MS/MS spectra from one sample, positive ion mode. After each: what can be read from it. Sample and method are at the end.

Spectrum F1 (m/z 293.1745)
81.0700 5 C6H9+
85.0647 12 C5H9O+
95.0855 6 C7H11+
107.0853 5 C8H11+
109.1011 5 C8H13+
111.0441 3
121.1014 5 C9H13+
135.0807 4 C9H11O+
159.1169 5 C12H15+
163.0754 5 C10H11O2+
173.1324 5 C13H17+
177.0906 9 C11H13O2+
191.1430 5 C13H19O+
209.0954 4 C15H13O+
215.1794 5 C16H23+
219.1380 100 C14H19O2+
233.1535 9 C15H21O2+
237.0916 17
247.2053 3
261.1490 18 C16H21O3+
261.1846 7
265.1578 20
Which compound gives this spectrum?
Ion formula C17H25O4+; adduct and structure open. Estimated probability 1.00. Eluted at 10.5 min.

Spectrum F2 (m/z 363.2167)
83.0492 15 C5H7O+
101.0597 22 C5H9O2+
111.0440 100 C6H7O2+
112.0473 49
115.0753 46 C6H11O2+
116.0786 20
129.0546 52 C6H9O3+
130.0580 24
135.1168 15 C10H15+
136.1201 17
143.0703 47 C7H11O3+
144.0735 27
147.0651 16 C6H11O4+
153.1273 29 C10H17O+
154.1307 34
161.0809 53 C7H13O4+
162.0842 33
185.1535 17 C11H21O2+
186.1569 23
282.1778 20
314.2043 15
332.2145 25
Best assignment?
Ion formula C21H31O5+; adduct and structure open. This ion alone may not settle the call. Estimated probability 0.92. Eluted at 10.4 min.

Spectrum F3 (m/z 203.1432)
119.0855 3 C9H11+
133.1012 1
143.0858 1
145.1013 1
156.0936 1
157.1013 5 C12H13+
159.1168 1
161.0961 2 C11H13O+
161.1325 2 C12H17+
170.1090 11 C13H14+•
175.1118 1
185.1325 28 C14H17+
203.1431 100 precursor
Annotation?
Ion formula C14H19O+; adduct and structure open. Estimated probability 1.00. Eluted at 10.4 min.

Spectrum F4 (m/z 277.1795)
105.0698 2
121.0650 2
133.0650 1
133.1010 2
135.0803 3
137.0596 6 C8H9O2+
147.0808 1
151.1119 4
161.0602 4 C10H9O2+
161.0961 90 C11H13O+
163.0754 8 C10H11O2+
165.0546 53 C9H9O3+
175.1118 24 C12H15O+
177.1273 1
179.1066 32 C11H15O2+
193.1225 2
203.1066 55 C13H15O2+
217.1586 2
219.1381 11 C14H19O2+
221.1173 100 C13H17O3+
259.1700 1
277.1796 3 precursor
What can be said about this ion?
Ion formula C17H25O3+; adduct and structure open. Estimated probability 1.00. Eluted at 10.4 min.

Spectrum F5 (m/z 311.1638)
81.0700 1
95.0854 1
121.1013 1
133.0648 3
194.0728 1
222.1040 49 C16H14O+•
223.1116 4 C16H15O+
251.1430 100 C18H19O+
279.1377 79 C19H19O2+
293.1892 1
311.1632 3 precursor
Identity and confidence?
Ion formula C20H23O3+; adduct and structure open. Estimated probability 0.99. Eluted at 10.6 min.

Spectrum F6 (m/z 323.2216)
81.0700 32 C6H9+
95.0855 27 C7H11+
105.0699 16 C8H9+
107.0856 23 C8H11+
109.0648 21 C7H9O+
109.1012 17 C8H13+
119.0856 25 C9H11+
121.1011 26 C9H13+
123.1168 30 C9H15+
133.1012 18 C10H13+
139.1117 49 C9H15O+
151.0754 16 C9H11O2+
161.0961 22 C11H13O+
161.1325 44 C12H17+
175.1117 28 C12H15O+
179.1429 21 C12H19O+
203.1065 15
207.1381 33 C13H19O2+
211.0965 24 C11H15O4+
267.1588 100 C15H23O4+
305.2109 32 C19H29O3+
323.2241 48 precursor
What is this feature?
Ion formula C19H31O4+; adduct and structure open. Estimated probability 0.99. Eluted at 10.6 min.

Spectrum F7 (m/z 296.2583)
79.0543 18 C6H7+
81.0700 66 C6H9+
83.0857 30 C6H11+
93.0699 37 C7H9+
95.0855 51 C7H11+
97.0647 11 C6H9O+
97.1012 13 C7H13+
107.0855 32 C8H11+
109.1012 34 C8H13+
121.1011 51 C9H13+
123.1168 26 C9H15+
135.1167 40 C10H15+
141.1273 65 C9H17O+
149.1326 12 C11H17+
153.1274 62 C10H17O+
183.1380 27 C11H19O2+
233.2267 17 C17H29+
243.2108 17 C18H27+
251.2364 13 C17H31O+
261.2212 33 C18H29O+
279.2315 100 C18H31O2+
296.2580 28 precursor
What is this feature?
Ion formula C18H34NO2+; adduct and structure open. Estimated probability 1.00. Eluted at 10.3 min.

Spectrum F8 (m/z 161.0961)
79.0544 1 C6H7+
91.0543 5 C7H7+
93.0697 2 C7H9+
103.0544 1 C8H7+
105.0699 24 C8H9+
115.0540 1 C9H7+
119.0854 4 C9H11+
121.0648 3 C8H9O+
128.0621 2
131.0855 3 C10H11+
133.0647 3
133.1011 22 C10H13+
143.0860 2 C11H11+
145.0644 1 C10H9O+
146.0727 8 C10H10O+•
159.0802 1
161.0961 100 precursor
What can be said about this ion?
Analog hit: 4-Phenyl-3-buten-2-one | CC(=O)C=Cc1ccccc1 | [M+H]+ | delta +14.0157 | +CH2. (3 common, 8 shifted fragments) That gives C11H12O ([M+H]+). Reads as one more CH2 (methylated form or homolog). The link is tentative. Co-elutes with F4, which gives this ion as a fragment: possibly formed in the source. Eluted at 10.4 min.

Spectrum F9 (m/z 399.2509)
83.0856 26 C6H11+
89.0597 1
98.9842 17 H4O4P+
101.0961 32 C6H13O+
124.9998 6 C2H6O4P+
143.0104 17 C2H8O5P+
199.0729 100 C6H16O5P+
225.0890 2 C8H18O5P+
243.0993 3 C8H20O6P+
296.2947 2
299.1613 37 C12H28O6P+
358.1509 3
399.2515 6 precursor
What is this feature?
Tri(butoxyethyl)phosphate, C18H39O7P, [M+H]+, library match (level 2). SMILES CCCCOCCOP(=O)(OCCOCCCC)OCCOCCCC. Eluted at 10.4 min.

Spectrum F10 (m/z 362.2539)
83.0492 18 C5H7O+
95.0856 10 C7H11+
97.0649 14 C6H9O+
101.0598 25 C5H9O2+
107.0857 9 C8H11+
111.0441 100 C6H7O2+
115.0754 53 C6H11O2+
129.0546 64 C6H9O3+
135.1169 21 C10H15+
143.0702 56 C7H11O3+
147.0649 24 C6H11O4+
153.1274 42 C10H17O+
161.0809 74 C7H13O4+
164.0789 9
185.1538 30 C11H21O2+
267.1744 9
281.1748 15 C16H25O4+
285.1846 16
299.1866 9
327.1962 10
331.2144 18
345.2036 20
Best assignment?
Ion C18H36NO6+, likely [M+NH4]+ of C18H32O6; structure open. Estimated probability 0.98. Eluted at 10.4 min.

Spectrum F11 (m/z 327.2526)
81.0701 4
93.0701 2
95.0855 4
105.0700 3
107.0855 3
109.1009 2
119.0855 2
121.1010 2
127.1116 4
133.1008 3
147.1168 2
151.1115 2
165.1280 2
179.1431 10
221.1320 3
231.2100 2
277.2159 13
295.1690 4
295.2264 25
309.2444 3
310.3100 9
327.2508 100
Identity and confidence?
Unassigned. Eluted at 10.7 min.

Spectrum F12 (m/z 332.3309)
79.0545 1
81.0701 4 C6H9+
91.0542 39 C7H7+
93.0696 2 C7H9+
95.0854 4 C7H11+
105.0698 1
107.0854 2 C8H11+
109.1014 3 C8H13+
119.0852 2 C9H11+
121.1012 2 C9H13+
123.1166 1
135.1169 2 C10H15+
155.1429 4
233.2269 1
240.2685 22 C16H34N+
251.2007 2
251.2378 2
261.2205 2
279.2317 3
296.2578 2
300.2030 1
332.3309 100 precursor
What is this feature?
Benzyl-dimethyl-tetradecylammonium, CCCCCCCCCCCCCC[N+](C)(C)Cc1ccccc1 or a close isomer (C23H42N, [M]+). Likely class: Benzene and substituted derivatives. Estimated probability 0.91. Eluted at 10.7 min.
Chance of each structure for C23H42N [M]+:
0.91 Benzyl-dimethyl-tetradecylammonium, CCCCCCCCCCCCCC[N+](C)(C)Cc1ccccc1
0.09 not listed

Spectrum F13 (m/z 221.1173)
105.0699 2
121.0647 1
123.0438 1
133.1012 3
137.0597 15 C8H9O2+
151.0752 1
161.0961 71 C11H13O+
165.0547 100 C9H9O3+
175.1118 18 C12H15O+
179.1066 76 C11H15O2+
193.1223 6 C12H17O2+
203.1065 17 C13H15O2+
221.1173 91 precursor
Which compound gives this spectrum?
Ion formula C13H17O3+; adduct and structure open. Estimated probability 1.00. Eluted at 10.4 min.

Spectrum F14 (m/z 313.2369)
81.0699 10 C6H9+
83.0492 8 C5H7O+
95.0854 11 C7H11+
101.0597 25 C5H9O2+
107.0851 9 C8H11+
109.1011 7 C8H13+
111.0440 41 C6H7O2+
121.1010 11 C9H13+
129.0547 32 C6H9O3+
133.1010 9 C10H13+
145.1010 7 C11H13+
147.0650 22 C6H11O4+
147.1163 7 C11H15+
157.1012 8 C12H13+
235.1483 9
239.1427 7
253.1585 16
263.2008 9 C17H27O2+
268.2634 12
281.1534 20
295.1694 16
313.2387 100 precursor
Identity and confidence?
Ion formula C18H33O4+; adduct and structure open. Likely class: Fatty Acyls. Estimated probability 1.00. Eluted at 10.5 min.

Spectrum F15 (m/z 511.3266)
81.0700 16 C6H9+
83.0493 12 C5H7O+
93.0700 16 C7H9+
95.0492 23 C6H7O+
95.0855 10 C7H11+
105.0697 8 C8H9+
107.0855 23 C8H11+
109.0648 16 C7H9O+
109.1012 100 C8H13+
121.1012 13 C9H13+
123.1170 10 C9H15+
135.0804 7 C9H11O+
137.0596 13 C8H9O2+
141.0909 10 C8H13O2+
145.1011 10 C11H13+
151.1118 10 C10H15O+
159.1167 13 C12H15+
169.0863 14 C9H13O3+
183.1169 11 C14H15+
193.1584 18 C13H21O+
203.1072 8 C13H15O2+
219.1387 8 C14H19O2+
Best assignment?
Ion C28H47O8+, likely [M+H]+ of C28H46O8; structure open. Estimated probability 0.93. Eluted at 10.2 min.

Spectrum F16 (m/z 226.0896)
77.0385 3
81.0337 3
81.0701 2
91.0543 2
95.0491 20 C6H7O+
105.0447 3
114.9562 5
115.9637 3
116.9720 3
132.9666 3
141.0004 100 C6H5O2S+
161.9696 9
170.0274 2
173.1323 2
184.0426 85 C8H10NO2S+
226.0891 3 precursor
Best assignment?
Ion C11H16NO2S+, likely [M+H]+ of C11H15NO2S; structure open. Likely class: Benzene and substituted derivatives. Estimated probability 0.93. Eluted at 10.6 min.
Chance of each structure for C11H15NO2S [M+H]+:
0.14 N-pent-4-en-2-ylbenzenesulfonamide, C=CCC(C)NS(=O)(=O)c1ccccc1
0.86 not listed

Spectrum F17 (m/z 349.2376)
81.0700 25 C6H9+
83.0492 17 C5H7O+
93.0700 18 C7H9+
95.0491 20 C6H7O+
105.0699 17 C8H9+
107.0855 22 C8H11+
109.1012 100 C8H13+
119.0855 24 C9H11+
123.1168 35 C9H15+
133.1012 65 C10H13+
135.1168 27 C10H15+
143.0856 17 C11H11+
147.0804 24 C10H11O+
151.1117 23 C10H15O+
161.0961 75 C11H13O+
179.1066 17 C11H15O2+
189.0909 57 C12H13O2+
207.1016 40 C12H15O3+
225.1120 46 C12H17O4+
263.1642 19 C16H23O3+
317.2109 16 C20H29O3+
349.2373 27 precursor
What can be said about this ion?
Ion formula C21H33O4+; adduct and structure open. Estimated probability 1.00. Eluted at 10.4 min.

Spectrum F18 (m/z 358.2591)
81.0700 1 C6H9+
83.0856 1 C6H11+
84.0444 37 C4H6NO+
85.1012 2 C6H13+
95.0855 5 C7H11+
98.0600 27 C5H8NO+
109.1011 3 C8H13+
116.0705 59 C5H10NO2+
144.0654 100 C6H10NO3+
158.0811 30 C7H12NO3+
159.0651 7 C7H11O4+
176.0916 62 C7H14NO4+
183.1741 2 C12H23O+
298.2371 4 C17H32NO3+
326.2322 3 C18H32NO4+
358.2586 3 precursor
What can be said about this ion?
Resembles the [M+H]+ spectrum of aminoadipic-acid-C12:0 (CCCCCCCCCCCC(=O)NC(CCCC(=O)O)C(=O)O, m/z 344.2431); the precursor differs by +CH2. (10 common, 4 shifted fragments) Formula C19H35NO5, [M+H]+. Reads as one more CH2 (methylated form or homolog). Eluted at 10.5 min.

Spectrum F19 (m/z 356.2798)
81.0701 9 C6H9+
89.0597 23
93.0698 9 C7H9+
95.0495 3
95.0854 4 C7H11+
107.0858 7 C8H11+
109.1011 3
121.0647 58 C8H9O+
121.1017 3
123.1165 7 C9H15+
133.0648 10 C9H9O+
133.0858 19
139.0756 4
151.1120 3
165.0909 51 C10H13O2+
183.1018 3
209.1166 3
227.1280 100 C12H19O4+
247.1687 3
275.1646 4
320.2562 37
321.2415 9 C20H33O3+
Annotation?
Ion C20H38NO4+, likely [M+NH4]+ of C20H34O4; structure open. Likely class: Benzene and substituted derivatives. Estimated probability 0.95. Eluted at 10.4 min.
Chance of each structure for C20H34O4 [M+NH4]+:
0.49 CC(C)(C)CC(C)(C)c1ccc(OCCOCCOCCO)cc1
0.51 not listed

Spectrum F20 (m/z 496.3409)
81.0700 7 C6H9+
86.0966 23 C5H12N+
93.0698 7 C7H9+
95.0855 10 C7H11+
104.1070 79 C5H14NO+
105.0698 3
107.0854 8 C8H11+
109.1012 6 C8H13+
119.0856 8 C9H11+
123.0800 7 C8H11O+
125.0002 6 C2H6O4P+
131.0856 3
145.1012 9 C11H13+
149.0960 4
157.1013 3
159.0805 4
161.0964 3
184.0733 100 C5H15NO4P+
369.2066 7
447.2382 7
478.3289 8 C24H49NO6P+
496.3441 23 precursor
Annotation?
Lipid: LPC 16:0 (C24H50NO7P, [M+H]+). Branching and the place of the chain on the backbone are not determined. Eluted at 10.2 min.

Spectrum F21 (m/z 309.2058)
83.0856 4
85.0285 85 C4H5O2+
87.0441 13 C4H7O2+
115.0390 88 C5H7O3+
119.0855 3
121.1012 2
133.0649 6 C9H9O+
133.1012 8 C10H13+
137.0598 4
147.1168 3
161.0961 11 C11H13O+
165.0546 10 C9H9O3+
175.1118 33 C12H15O+
179.1068 4 C11H15O2+
193.1223 17 C12H17O2+
203.1067 13
221.1173 100 C13H17O3+
249.1851 3
253.1434 21 C14H21O4+
277.1799 5 C17H25O3+
291.1377 5
309.2085 11 precursor
Annotation?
Ion formula C18H29O4+; adduct and structure open. Estimated probability 0.97. Eluted at 10.3 min.

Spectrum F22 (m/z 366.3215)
83.0857 2
85.1013 19 C6H13+
87.0440 1
89.0597 100
97.1013 3
99.1168 2
107.0702 7 C4H11O3+
133.0858 42
151.0965 6 C6H15O4+
155.1790 1
177.1122 10
195.1226 37 C8H19O5+
243.2316 4
349.2950 38 C19H41O5+
What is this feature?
Ion C19H44NO5+, likely [M+NH4]+ of C19H40O5; structure open. Likely class: Organooxygen compounds. Estimated probability 0.99. Eluted at 10.7 min.
Chance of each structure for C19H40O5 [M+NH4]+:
0.49 2-[2-[2-(2-undecoxyethoxy)ethoxy]ethoxy]ethanol, CCCCCCCCCCCOCCOCCOCCOCCO
0.51 not listed

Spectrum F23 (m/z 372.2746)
81.0701 25 C6H9+
95.0856 22 C7H11+
121.1011 28 C9H13+
131.0854 15 C10H11+
133.1010 18 C10H13+
135.1166 26 C10H15+
145.1011 16 C11H13+
147.1168 16 C11H15+
163.1113 14 C11H15O+
175.1115 18 C12H15O+
193.1223 16 C12H17O2+
207.1379 16
227.1797 15 C17H23+
237.1641 18
255.1742 40 C18H23O+
273.1846 100 C18H25O2+
277.2160 26 C18H29O2+
283.2625 68 C18H35O2+
287.2001 47 C19H27O2+
291.1949 32 C18H27O3+
305.2107 74 C19H29O3+
323.2216 68 C19H31O4+
Best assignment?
Ion C20H38NO5+, likely [M+NH4]+ of C20H34O5; structure open. Estimated probability 0.99. Eluted at 10.6 min.

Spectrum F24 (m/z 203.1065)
105.0699 3
119.0856 2
121.0648 2
133.0647 1
133.1010 4
146.0726 2
147.0805 2
147.1166 1
157.1012 2
160.0883 2
161.0961 100 C11H13O+
170.1090 3
175.0763 1
175.1118 20 C12H15O+
185.1324 7
203.1066 51 precursor
Identity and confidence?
Ion formula C13H15O2+; adduct and structure open. Estimated probability 1.00. Eluted at 10.4 min.

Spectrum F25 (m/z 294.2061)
161.0961 32 C11H13O+
163.0751 1
165.0546 17 C9H9O3+
175.1117 8 C12H15O+
179.1066 8 C11H15O2+
203.1065 39
219.1376 1
221.1172 100 C13H17O3+
277.1792 3
294.2061 1 precursor
Which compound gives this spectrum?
Ion formula C17H28NO3+; adduct and structure open. Estimated probability 1.00. Eluted at 10.4 min.

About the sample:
Source given for the study: environmental samples
Mass spectrometer: Q Exactive
Study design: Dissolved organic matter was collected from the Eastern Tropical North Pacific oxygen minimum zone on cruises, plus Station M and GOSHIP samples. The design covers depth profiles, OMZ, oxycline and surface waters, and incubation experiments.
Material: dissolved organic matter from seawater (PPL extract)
Extract: solid phase extraction (PPL), methanol
Method: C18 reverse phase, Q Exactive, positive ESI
Study: Lab ETNP 2017 and 2018
